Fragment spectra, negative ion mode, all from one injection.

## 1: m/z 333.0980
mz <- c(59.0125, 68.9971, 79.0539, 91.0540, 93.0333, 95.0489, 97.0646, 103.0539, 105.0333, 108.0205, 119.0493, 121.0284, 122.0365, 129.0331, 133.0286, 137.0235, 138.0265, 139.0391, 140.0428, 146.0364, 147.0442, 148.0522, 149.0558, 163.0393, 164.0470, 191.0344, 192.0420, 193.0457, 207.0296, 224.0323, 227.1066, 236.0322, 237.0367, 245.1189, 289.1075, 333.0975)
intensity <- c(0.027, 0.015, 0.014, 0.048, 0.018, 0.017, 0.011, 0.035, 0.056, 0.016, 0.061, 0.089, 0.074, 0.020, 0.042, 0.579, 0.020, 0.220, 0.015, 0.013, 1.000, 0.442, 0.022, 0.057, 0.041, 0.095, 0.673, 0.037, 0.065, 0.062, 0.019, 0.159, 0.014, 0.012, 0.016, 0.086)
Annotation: Unassigned. Collision energy 27.5.

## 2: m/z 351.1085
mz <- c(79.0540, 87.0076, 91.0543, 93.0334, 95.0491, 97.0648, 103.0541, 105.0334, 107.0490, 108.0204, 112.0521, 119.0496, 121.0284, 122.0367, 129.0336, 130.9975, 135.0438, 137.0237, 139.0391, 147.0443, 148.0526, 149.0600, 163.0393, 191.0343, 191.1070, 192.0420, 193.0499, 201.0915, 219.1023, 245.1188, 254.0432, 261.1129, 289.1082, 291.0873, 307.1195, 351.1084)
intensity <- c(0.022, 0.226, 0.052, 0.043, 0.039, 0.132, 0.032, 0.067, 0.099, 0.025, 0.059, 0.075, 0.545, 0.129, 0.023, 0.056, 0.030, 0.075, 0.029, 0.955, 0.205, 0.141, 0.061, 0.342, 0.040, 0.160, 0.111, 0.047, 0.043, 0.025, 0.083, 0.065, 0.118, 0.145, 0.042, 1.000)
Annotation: The ion is C17H19O8-. Collision energy 27.5.
Peak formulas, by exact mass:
  91.0543: C7H7-
  119.0496: C8H7O-
  122.0367: C7H6O2-•
  137.0237: C7H5O3-
  147.0443: C9H7O2-
  148.0526: C9H8O2-•
  149.0600: C9H9O2-
  163.0393: C9H7O3-
  191.0343: C10H7O4-
  191.1070: C12H15O2-
  192.0420: C10H8O4-•
  193.0499: C10H9O4-
  201.0915: C13H13O2-
  219.1023: C13H15O3-
  261.1129: C15H17O4- (loss of C2H2O4)
  289.1082: C16H17O5- (loss of CH2O3)
  291.0873: C15H15O6- (loss of C2H4O2)
  307.1195: C16H19O6- (loss of CO2)
  351.1084: C17H19O8- (precursor)

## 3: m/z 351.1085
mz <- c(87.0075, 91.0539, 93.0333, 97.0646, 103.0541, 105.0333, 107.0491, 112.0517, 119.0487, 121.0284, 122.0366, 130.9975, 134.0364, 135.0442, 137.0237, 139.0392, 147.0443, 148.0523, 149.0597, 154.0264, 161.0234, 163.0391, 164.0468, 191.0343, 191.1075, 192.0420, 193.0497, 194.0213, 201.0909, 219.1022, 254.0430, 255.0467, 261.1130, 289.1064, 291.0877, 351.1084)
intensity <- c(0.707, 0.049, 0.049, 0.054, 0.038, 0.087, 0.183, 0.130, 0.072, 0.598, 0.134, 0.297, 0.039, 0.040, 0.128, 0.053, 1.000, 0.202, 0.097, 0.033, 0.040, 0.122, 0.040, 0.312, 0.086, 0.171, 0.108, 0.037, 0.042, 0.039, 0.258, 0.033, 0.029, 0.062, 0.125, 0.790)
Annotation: The ion is C17H19O8-. Collision energy 27.5.
Peak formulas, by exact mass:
  122.0366: C7H6O2-•
  135.0442: C8H7O2-
  137.0237: C7H5O3-
  139.0392: C7H7O3-
  147.0443: C9H7O2-
  148.0523: C9H8O2-•
  161.0234: C9H5O3-
  163.0391: C9H7O3-
  191.0343: C10H7O4-
  191.1075: C12H15O2-
  192.0420: C10H8O4-•
  193.0497: C10H9O4-
  254.0430: C11H10O7-•
  291.0877: C15H15O6- (loss of C2H4O2)
  351.1084: C17H19O8- (precursor)

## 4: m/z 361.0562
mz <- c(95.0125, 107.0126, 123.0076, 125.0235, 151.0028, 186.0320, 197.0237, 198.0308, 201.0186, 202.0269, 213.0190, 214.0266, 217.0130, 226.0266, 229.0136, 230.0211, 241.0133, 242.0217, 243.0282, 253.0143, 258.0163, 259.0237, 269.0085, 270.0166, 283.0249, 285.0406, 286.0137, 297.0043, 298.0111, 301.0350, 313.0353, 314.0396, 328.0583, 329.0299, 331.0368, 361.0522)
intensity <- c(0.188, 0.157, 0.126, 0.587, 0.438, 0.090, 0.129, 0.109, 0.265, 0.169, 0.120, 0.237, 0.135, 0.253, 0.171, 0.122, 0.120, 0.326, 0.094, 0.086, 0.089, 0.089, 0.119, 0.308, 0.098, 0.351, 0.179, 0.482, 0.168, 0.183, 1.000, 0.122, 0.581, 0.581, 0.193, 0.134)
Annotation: The ion is C17H13O9-. Collision energy 27.5.
Peak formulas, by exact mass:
  125.0235: C6H5O3-
  202.0269: C11H6O4-•
  285.0406: C15H9O6- (loss of C2H4O3)
  301.0350: C15H9O7- (loss of C2H4O2)
  313.0353: C16H9O7- (loss of CH4O2)
  329.0299: C16H9O8- (loss of CH4O)
  361.0522: C17H13O9- (precursor)

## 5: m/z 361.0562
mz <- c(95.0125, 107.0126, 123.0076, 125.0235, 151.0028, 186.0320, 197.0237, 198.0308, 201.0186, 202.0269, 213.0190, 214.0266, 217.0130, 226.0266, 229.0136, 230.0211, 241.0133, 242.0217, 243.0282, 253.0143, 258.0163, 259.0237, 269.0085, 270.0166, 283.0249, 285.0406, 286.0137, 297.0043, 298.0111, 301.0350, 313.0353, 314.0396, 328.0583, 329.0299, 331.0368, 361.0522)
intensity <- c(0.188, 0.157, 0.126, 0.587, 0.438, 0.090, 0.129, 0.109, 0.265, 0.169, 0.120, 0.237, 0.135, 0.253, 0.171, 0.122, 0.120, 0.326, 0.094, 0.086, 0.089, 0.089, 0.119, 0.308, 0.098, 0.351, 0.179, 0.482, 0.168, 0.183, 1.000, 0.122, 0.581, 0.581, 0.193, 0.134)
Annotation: The ion is C17H13O9-. Collision energy 27.5.
Peak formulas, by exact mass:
  125.0235: C6H5O3-
  202.0269: C11H6O4-•
  285.0406: C15H9O6- (loss of C2H4O3)
  301.0350: C15H9O7- (loss of C2H4O2)
  313.0353: C16H9O7- (loss of CH4O2)
  329.0299: C16H9O8- (loss of CH4O)
  361.0522: C17H13O9- (precursor)

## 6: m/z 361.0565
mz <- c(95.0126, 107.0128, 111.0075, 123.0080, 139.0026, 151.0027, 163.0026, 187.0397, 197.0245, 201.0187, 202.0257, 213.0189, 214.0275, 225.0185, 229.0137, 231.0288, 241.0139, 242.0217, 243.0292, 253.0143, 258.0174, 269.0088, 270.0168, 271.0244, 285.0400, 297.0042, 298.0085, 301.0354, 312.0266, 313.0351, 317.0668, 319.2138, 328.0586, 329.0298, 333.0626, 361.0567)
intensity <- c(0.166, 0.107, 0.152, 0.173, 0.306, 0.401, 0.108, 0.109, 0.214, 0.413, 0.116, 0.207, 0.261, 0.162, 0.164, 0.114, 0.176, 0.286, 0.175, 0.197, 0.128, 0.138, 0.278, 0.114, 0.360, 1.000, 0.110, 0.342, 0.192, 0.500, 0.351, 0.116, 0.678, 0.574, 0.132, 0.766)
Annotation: The ion is C17H13O9-. Collision energy 27.5.
Peak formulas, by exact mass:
  187.0397: C11H7O3-
  231.0288: C12H7O5-
  243.0292: C13H7O5-
  285.0400: C15H9O6- (loss of C2H4O3)
  301.0354: C15H9O7- (loss of C2H4O2)
  313.0351: C16H9O7- (loss of CH4O2)
  317.0668: C16H13O7- (loss of CO2)
  329.0298: C16H9O8- (loss of CH4O)
  333.0626: C16H13O8- (loss of CO)
  361.0567: C17H13O9- (precursor)

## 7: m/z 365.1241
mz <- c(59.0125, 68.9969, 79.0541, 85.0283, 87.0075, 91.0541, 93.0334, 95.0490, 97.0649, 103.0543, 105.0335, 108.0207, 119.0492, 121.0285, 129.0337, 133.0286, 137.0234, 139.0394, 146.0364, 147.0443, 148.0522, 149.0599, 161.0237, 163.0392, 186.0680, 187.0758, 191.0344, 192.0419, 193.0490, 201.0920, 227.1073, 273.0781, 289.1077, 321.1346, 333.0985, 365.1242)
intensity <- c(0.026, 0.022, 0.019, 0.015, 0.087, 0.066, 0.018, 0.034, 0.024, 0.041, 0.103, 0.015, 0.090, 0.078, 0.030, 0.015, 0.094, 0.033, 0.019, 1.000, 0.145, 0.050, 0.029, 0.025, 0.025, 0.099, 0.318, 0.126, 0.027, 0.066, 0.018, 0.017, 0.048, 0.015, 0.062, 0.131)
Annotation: C18H21O8-; most likely C18H22O8 as [M-H]-. No structure assigned. Collision energy 27.5.
Peak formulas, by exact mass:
  119.0492: C8H7O-
  121.0285: C7H5O2-
  137.0234: C7H5O3-
  147.0443: C9H7O2-
  148.0522: C9H8O2-•
  149.0599: C9H9O2-
  187.0758: C12H11O2-
  191.0344: C10H7O4-
  192.0419: C10H8O4-•
  201.0920: C13H13O2-
  289.1077: C16H17O5- (loss of C2H4O3)
  333.0985: C17H17O7- (loss of CH4O)
  365.1242: C18H21O8- (precursor)

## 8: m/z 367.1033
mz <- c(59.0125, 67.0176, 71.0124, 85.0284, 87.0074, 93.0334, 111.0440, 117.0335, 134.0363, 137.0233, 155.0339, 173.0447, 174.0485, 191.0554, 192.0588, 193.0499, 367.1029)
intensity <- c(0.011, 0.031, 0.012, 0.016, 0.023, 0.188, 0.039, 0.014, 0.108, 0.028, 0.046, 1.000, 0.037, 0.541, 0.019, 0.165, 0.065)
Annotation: Neutral formula C17H20O9 ([M-H]-); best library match 3-O-Feruloylquinic acid, SMILES COc1cc(C=CC(=O)OC2CC(O)(C(=O)O)CC(O)C2O)ccc1O. The spectrum does not separate it from 4-Feruloylquinic acid (COc1cc(C=CC(=O)OC2C(O)CC(O)(C(=O)O)CC2O)ccc1O). Collision energy 27.5.
Peak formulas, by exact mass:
  134.0363: C8H6O2-•
  173.0447: C7H9O5-
  191.0554: C7H11O6-
  193.0499: C10H9O4-
  367.1029: C17H19O9- (precursor)

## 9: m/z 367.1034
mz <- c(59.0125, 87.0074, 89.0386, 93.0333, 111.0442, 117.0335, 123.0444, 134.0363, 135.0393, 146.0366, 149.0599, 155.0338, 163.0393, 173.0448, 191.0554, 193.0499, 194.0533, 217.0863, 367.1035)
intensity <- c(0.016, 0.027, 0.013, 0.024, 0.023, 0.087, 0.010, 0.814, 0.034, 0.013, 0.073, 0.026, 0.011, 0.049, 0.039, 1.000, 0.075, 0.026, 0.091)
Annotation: C17H20O9, seen as [M-H]-. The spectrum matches 3-O-Feruloylquinic acid, COc1cc(C=CC(=O)OC2CC(O)(C(=O)O)CC(O)C2O)ccc1O (MSI level 2). Class: Organic oxygen compounds / Organooxygen compounds. Collision energy 27.5.
Peak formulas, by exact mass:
  111.0442: C6H7O2-
  134.0363: C8H6O2-•
  149.0599: C9H9O2- (piece *C=Cc1ccc(O)c(OC)c1)
  173.0448: C7H9O5- (piece *C1CC(O)(C(=O)O)CC(O)C1O)
  191.0554: C7H11O6- quinate
  193.0499: C10H9O4- (piece *OC(=O)C=Cc1ccc(O)c(OC)c1)
  367.1035: C17H19O9- (precursor)

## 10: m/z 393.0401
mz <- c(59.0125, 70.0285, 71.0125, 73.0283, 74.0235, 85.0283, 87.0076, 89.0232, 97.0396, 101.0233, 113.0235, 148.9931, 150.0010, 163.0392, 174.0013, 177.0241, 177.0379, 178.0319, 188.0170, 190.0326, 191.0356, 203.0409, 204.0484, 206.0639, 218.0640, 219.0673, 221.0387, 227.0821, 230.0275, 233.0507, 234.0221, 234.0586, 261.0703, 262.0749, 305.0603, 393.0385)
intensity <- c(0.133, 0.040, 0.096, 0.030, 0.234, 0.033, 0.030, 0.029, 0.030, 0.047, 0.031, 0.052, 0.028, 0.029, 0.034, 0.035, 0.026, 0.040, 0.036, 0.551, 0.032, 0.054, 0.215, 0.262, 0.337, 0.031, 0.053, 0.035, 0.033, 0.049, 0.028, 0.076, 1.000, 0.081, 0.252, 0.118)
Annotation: Unknown. Collision energy 27.5.

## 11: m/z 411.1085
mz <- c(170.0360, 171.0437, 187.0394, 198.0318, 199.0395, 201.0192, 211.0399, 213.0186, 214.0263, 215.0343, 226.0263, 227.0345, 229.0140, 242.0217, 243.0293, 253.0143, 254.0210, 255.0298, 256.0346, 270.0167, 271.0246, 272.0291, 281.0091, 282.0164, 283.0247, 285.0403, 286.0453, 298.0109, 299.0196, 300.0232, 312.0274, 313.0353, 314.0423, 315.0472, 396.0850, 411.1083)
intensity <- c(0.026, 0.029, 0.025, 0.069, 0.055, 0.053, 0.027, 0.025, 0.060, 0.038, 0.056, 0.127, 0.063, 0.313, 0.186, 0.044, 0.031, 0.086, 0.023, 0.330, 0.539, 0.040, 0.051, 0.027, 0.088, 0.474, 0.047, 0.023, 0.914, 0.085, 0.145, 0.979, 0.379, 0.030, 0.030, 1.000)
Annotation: C22H19O8-; most likely C22H20O8 as [M-H]-. No structure assigned. Likely class: Flavonoids. Collision energy 27.5.
Peak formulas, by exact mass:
  199.0395: C12H7O3-
  227.0345: C13H7O4-
  243.0293: C13H7O5-
  285.0403: C15H9O6-
  313.0353: C16H9O7- (loss of C6H10O)
  314.0423: C16H10O7-•
  411.1083: C22H19O8- (precursor)

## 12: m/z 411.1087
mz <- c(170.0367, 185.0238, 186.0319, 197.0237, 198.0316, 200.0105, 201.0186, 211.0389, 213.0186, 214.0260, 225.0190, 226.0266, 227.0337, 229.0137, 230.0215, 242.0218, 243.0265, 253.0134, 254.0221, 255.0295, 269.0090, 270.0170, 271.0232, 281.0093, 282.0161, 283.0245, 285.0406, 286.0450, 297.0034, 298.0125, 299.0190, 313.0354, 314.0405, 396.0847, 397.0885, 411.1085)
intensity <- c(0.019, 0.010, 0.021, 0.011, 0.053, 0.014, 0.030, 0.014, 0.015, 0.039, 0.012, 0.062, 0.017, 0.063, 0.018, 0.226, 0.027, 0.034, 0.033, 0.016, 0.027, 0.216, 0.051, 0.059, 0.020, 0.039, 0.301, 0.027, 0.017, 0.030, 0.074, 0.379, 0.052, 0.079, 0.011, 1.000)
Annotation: C22H19O8-; most likely C22H20O8 as [M-H]-. No structure assigned. Collision energy 27.5.
Peak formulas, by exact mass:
  285.0406: C15H9O6-
  313.0354: C16H9O7- (loss of C6H10O)
  396.0847: C21H16O8-•
  411.1085: C22H19O8- (precursor)

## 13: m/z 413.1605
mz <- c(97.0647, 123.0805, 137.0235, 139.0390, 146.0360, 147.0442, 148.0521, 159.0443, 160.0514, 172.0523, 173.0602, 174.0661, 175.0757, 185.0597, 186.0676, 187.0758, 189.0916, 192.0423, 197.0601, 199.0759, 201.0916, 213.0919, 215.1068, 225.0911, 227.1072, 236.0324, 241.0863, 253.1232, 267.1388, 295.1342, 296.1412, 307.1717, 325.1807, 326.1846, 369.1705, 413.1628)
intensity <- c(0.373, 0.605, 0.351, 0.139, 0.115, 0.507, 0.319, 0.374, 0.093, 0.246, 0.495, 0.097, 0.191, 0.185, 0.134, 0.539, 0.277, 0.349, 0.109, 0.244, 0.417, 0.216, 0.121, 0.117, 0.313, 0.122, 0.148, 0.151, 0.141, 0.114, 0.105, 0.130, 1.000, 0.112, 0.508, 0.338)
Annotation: The ion is C23H25O7-. Collision energy 27.5.
Peak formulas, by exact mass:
  123.0805: C8H11O-
  137.0235: C7H5O3-
  147.0442: C9H7O2-
  148.0521: C9H8O2-•
  159.0443: C10H7O2-
  172.0523: C11H8O2-•
  173.0602: C11H9O2-
  175.0757: C11H11O2-
  186.0676: C12H10O2-•
  187.0758: C12H11O2-
  189.0916: C12H13O2-
  192.0423: C10H8O4-•
  197.0601: C13H9O2-
  199.0759: C13H11O2-
  201.0916: C13H13O2-
  213.0919: C14H13O2-
  215.1068: C14H15O2-
  225.0911: C15H13O2-
  227.1072: C15H15O2-
  236.0324: C11H8O6-•
  241.0863: C15H13O3-
  253.1232: C17H17O2-
  267.1388: C18H19O2-
  295.1342: C19H19O3-
  296.1412: C19H20O3-•
  325.1807: C21H25O3- (loss of C2O4)
  369.1705: C22H25O5- (loss of CO2)
  413.1628: C23H25O7- (precursor)

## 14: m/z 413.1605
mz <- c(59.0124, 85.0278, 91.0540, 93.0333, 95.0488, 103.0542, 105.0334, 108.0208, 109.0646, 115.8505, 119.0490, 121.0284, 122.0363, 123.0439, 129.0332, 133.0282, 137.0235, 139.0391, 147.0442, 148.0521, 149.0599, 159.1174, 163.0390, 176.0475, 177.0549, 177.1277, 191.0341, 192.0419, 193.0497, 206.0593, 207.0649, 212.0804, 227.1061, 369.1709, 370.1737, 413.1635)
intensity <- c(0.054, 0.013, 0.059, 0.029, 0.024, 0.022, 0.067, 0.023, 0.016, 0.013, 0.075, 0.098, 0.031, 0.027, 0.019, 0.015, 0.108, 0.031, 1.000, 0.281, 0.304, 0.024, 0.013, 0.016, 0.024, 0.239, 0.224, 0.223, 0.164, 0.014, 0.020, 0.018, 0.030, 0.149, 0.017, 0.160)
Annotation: The ion is C23H25O7-. Collision energy 27.5.
Peak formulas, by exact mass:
  137.0235: C7H5O3-
  147.0442: C9H7O2-
  148.0521: C9H8O2-•
  149.0599: C9H9O2-
  177.1277: C12H17O-
  191.0341: C10H7O4-
  192.0419: C10H8O4-•
  193.0497: C10H9O4-
  369.1709: C22H25O5- (loss of CO2)
  413.1635: C23H25O7- (precursor)

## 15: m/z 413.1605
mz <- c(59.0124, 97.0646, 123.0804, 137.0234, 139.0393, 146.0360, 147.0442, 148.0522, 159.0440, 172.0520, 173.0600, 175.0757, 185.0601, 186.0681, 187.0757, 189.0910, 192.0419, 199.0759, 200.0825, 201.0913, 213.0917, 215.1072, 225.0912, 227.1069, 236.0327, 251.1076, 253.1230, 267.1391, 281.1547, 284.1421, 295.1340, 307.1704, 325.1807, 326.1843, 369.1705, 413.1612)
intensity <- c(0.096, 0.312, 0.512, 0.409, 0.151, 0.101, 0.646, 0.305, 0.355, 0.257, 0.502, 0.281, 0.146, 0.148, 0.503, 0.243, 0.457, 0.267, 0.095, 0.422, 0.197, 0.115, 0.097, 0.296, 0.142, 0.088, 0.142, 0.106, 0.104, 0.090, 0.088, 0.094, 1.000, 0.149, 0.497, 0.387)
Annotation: The ion is C23H25O7-. Collision energy 27.5.
Peak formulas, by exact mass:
  137.0234: C7H5O3-
  139.0393: C7H7O3-
  147.0442: C9H7O2-
  148.0522: C9H8O2-•
  172.0520: C11H8O2-•
  173.0600: C11H9O2-
  175.0757: C11H11O2-
  185.0601: C12H9O2-
  186.0681: C12H10O2-•
  187.0757: C12H11O2-
  192.0419: C10H8O4-•
  199.0759: C13H11O2-
  201.0913: C13H13O2-
  213.0917: C14H13O2-
  215.1072: C14H15O2-
  225.0912: C15H13O2-
  227.1069: C15H15O2-
  236.0327: C11H8O6-•
  251.1076: C17H15O2-
  253.1230: C17H17O2-
  267.1391: C18H19O2-
  281.1547: C19H21O2-
  295.1340: C19H19O3-
  307.1704: C21H23O2-
  325.1807: C21H25O3- (loss of C2O4)
  369.1705: C22H25O5- (loss of CO2)
  413.1612: C23H25O7- (precursor)

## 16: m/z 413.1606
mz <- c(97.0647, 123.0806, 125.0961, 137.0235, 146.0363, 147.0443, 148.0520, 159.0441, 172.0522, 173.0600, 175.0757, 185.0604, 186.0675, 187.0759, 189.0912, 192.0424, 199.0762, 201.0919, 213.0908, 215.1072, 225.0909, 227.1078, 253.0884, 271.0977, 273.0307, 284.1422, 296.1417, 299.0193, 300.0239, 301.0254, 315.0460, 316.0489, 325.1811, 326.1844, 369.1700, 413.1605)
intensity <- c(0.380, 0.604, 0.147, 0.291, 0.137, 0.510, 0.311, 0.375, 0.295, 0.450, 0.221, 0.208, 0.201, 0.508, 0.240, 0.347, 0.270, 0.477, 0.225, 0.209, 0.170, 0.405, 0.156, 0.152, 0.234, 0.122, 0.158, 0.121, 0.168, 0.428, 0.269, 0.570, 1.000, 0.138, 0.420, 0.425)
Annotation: The ion is C23H25O7-. Collision energy 27.5.
Peak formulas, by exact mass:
  123.0806: C8H11O-
  137.0235: C7H5O3-
  146.0363: C9H6O2-•
  147.0443: C9H7O2-
  148.0520: C9H8O2-•
  159.0441: C10H7O2-
  172.0522: C11H8O2-•
  173.0600: C11H9O2-
  175.0757: C11H11O2-
  185.0604: C12H9O2-
  187.0759: C12H11O2-
  189.0912: C12H13O2-
  192.0424: C10H8O4-•
  199.0762: C13H11O2-
  201.0919: C13H13O2-
  215.1072: C14H15O2-
  227.1078: C15H15O2-
  271.0977: C16H15O4-
  284.1422: C18H20O3-•
  296.1417: C19H20O3-•
  325.1811: C21H25O3- (loss of C2O4)
  369.1700: C22H25O5- (loss of CO2)
  413.1605: C23H25O7- (precursor)

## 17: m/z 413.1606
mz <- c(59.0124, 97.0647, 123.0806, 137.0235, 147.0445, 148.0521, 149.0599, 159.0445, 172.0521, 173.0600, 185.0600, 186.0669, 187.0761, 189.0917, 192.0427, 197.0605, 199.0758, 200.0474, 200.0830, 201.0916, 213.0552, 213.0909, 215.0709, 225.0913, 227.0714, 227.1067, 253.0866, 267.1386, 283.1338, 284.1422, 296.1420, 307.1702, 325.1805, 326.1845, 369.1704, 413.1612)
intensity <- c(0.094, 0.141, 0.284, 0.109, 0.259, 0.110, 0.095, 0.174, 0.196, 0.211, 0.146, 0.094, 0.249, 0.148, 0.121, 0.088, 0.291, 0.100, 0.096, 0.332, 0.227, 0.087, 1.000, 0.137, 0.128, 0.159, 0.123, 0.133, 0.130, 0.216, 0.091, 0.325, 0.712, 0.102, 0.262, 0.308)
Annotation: The ion is C23H25O7-. Collision energy 27.5.
Peak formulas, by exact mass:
  123.0806: C8H11O-
  137.0235: C7H5O3-
  147.0445: C9H7O2-
  148.0521: C9H8O2-•
  149.0599: C9H9O2-
  159.0445: C10H7O2-
  172.0521: C11H8O2-•
  173.0600: C11H9O2-
  185.0600: C12H9O2-
  187.0761: C12H11O2-
  189.0917: C12H13O2-
  192.0427: C10H8O4-•
  197.0605: C13H9O2-
  199.0758: C13H11O2-
  200.0474: C12H8O3-•
  201.0916: C13H13O2-
  213.0552: C13H9O3-
  215.0709: C13H11O3-
  225.0913: C15H13O2-
  227.0714: C14H11O3-
  227.1067: C15H15O2-
  253.0866: C16H13O3-
  267.1386: C18H19O2-
  283.1338: C18H19O3-
  284.1422: C18H20O3-•
  307.1702: C21H23O2-
  325.1805: C21H25O3- (loss of C2O4)
  369.1704: C22H25O5- (loss of CO2)
  413.1612: C23H25O7- (precursor)

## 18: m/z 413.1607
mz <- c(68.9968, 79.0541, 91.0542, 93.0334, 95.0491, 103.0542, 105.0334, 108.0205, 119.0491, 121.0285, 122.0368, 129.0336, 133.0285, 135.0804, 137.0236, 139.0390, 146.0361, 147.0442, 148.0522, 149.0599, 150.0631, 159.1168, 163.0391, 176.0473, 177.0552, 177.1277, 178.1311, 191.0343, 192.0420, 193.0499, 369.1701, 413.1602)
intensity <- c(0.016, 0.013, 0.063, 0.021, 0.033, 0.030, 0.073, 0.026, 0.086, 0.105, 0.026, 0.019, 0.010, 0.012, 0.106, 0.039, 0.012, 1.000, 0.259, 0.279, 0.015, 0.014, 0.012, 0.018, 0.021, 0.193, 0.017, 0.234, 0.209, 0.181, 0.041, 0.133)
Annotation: The ion is C23H25O7-. Collision energy 27.5.
Peak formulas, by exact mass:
  121.0285: C7H5O2-
  137.0236: C7H5O3-
  147.0442: C9H7O2-
  148.0522: C9H8O2-•
  149.0599: C9H9O2-
  177.1277: C12H17O-
  191.0343: C10H7O4-
  192.0420: C10H8O4-•
  193.0499: C10H9O4-
  369.1701: C22H25O5- (loss of CO2)
  413.1602: C23H25O7- (precursor)
